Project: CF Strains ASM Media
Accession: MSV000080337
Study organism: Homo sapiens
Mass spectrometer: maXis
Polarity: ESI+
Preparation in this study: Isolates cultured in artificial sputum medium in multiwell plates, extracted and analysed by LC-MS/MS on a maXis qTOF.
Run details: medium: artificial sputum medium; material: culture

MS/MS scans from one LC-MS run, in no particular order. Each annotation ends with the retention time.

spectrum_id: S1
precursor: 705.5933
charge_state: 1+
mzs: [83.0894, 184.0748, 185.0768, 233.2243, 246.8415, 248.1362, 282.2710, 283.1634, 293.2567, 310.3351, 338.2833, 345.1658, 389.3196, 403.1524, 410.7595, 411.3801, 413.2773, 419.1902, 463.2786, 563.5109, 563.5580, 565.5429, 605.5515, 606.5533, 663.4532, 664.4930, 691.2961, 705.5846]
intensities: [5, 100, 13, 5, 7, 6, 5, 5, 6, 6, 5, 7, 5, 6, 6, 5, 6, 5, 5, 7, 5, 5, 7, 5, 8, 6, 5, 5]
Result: [M+H]+ of SM 34:0;O2, C39H81N2O6P (rule-based lipid annotation). Retention time: 9.2 min.
Peak assignments: 233.2243 C12H29N2O2+; 293.2567 C18H33N2O+; 389.3196 C22H46O3P+; 411.3801 C26H51O3+; 413.2773 C18H42N2O6P+; 705.5846 precursor

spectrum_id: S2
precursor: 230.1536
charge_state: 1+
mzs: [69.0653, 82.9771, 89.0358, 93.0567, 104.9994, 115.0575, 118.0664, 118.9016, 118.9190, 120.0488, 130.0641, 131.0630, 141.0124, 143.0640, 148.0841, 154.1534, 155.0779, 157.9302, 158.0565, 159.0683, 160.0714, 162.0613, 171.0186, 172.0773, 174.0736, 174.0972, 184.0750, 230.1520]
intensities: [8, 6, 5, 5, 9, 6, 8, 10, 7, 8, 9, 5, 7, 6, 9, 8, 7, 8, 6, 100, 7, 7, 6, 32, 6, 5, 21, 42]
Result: C15H20NO+; most likely C15H19NO as [M+H]+. No structure assigned. Likely class: Quinolines and derivatives. Confidence 0.96. Retention time: 4.9 min.
Peak assignments: 118.0664 C8H8N+; 130.0641 C9H8N+; 230.1520 precursor
Candidates for C15H19NO [M+H]+, with the chance of each: 2-hexyl-1H-quinolin-4-one, CCCCCCc1cc(=O)c2ccccc2[nH]1 (in silico) 13%; 2-(2,3-dimethylbutyl)quinoline-4-one, CC(C)C(C)Cc1cc(=O)c2ccccc2[nH]1 3%; something else 84%

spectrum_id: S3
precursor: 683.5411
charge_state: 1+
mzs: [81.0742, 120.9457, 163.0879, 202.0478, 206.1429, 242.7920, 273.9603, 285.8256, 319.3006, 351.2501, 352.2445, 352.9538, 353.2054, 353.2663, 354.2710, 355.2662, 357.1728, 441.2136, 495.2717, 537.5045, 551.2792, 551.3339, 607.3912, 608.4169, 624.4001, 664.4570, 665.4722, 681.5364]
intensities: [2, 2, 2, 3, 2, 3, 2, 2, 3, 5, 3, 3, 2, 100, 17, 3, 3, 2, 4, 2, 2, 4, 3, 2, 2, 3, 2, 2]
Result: Composition C38H76NaO8+; not identified further. Confidence 0.92. Retention time: 8.4 min.

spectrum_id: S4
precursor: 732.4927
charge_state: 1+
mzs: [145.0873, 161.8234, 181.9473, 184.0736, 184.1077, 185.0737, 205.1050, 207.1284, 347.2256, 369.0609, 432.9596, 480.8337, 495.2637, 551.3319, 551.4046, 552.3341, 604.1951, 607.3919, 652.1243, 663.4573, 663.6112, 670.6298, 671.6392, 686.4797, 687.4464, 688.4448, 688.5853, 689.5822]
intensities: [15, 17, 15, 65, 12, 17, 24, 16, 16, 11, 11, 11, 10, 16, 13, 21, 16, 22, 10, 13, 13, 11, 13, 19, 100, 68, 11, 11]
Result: Lipid: PC O-34:8 (C42H70NO7P, [M+H]+). Retention time: 13.0 min.
Peak assignments: 145.0873 C7H13O3+; 181.9473 C2HNO7P+; 184.0736 C5H15NO4P+

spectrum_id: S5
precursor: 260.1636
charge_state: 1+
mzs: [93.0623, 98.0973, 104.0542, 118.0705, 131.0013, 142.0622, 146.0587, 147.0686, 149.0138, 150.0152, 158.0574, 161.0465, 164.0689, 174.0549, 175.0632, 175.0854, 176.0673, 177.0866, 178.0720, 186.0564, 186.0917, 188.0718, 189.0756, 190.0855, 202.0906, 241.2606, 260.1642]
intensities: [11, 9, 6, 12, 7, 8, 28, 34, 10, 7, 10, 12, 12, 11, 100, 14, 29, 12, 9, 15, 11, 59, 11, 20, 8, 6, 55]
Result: C16H22NO2+; most likely C16H21NO2 as [M+H]+. No structure assigned. Likely class: Quinolines and derivatives. Confidence 0.93. Retention time: 6.7 min.
Peak assignments: 98.0973 C6H12N+; 146.0587 C9H8NO+; 174.0549 C10H8NO2+; 186.0917 C12H12NO+; 188.0718 C11H10NO2+; 190.0855 C11H12NO2+; 260.1642 precursor
Candidates for C16H21NO2 [M+H]+, with the chance of each: 2-heptyl-3-hydroxy-4(1H)-Quinolone, CCCCCCCc1nc2ccccc2c(O)c1O 31%; something else 69%

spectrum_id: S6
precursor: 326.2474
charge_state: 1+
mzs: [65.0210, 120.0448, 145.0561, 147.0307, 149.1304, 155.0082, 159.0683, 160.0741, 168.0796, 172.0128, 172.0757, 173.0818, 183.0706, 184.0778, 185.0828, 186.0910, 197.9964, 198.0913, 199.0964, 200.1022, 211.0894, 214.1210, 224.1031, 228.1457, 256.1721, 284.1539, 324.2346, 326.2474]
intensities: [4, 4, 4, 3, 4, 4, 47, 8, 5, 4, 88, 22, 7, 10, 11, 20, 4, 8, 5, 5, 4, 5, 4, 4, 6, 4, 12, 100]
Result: C22H32NO+; most likely C22H31NO as [M+H]+. No structure assigned. Likely class: Quinolines and derivatives. Confidence 0.93. Retention time: 7.2 min.
Peak assignments: 120.0448 C7H6NO+; 168.0796 C12H10N+; 172.0757 C11H10NO+; 186.0910 C12H12NO+; 198.0913 C13H12NO+; 214.1210 C14H16NO+; 326.2474 precursor
Candidates for C22H31NO [M+H]+, with the chance of each: 2-[(E)-tridec-4-enyl]-1H-quinolin-4-one, CCCCCCCCC=CCCCc1cc(=O)c2ccccc2[nH]1 30%; something else 70%
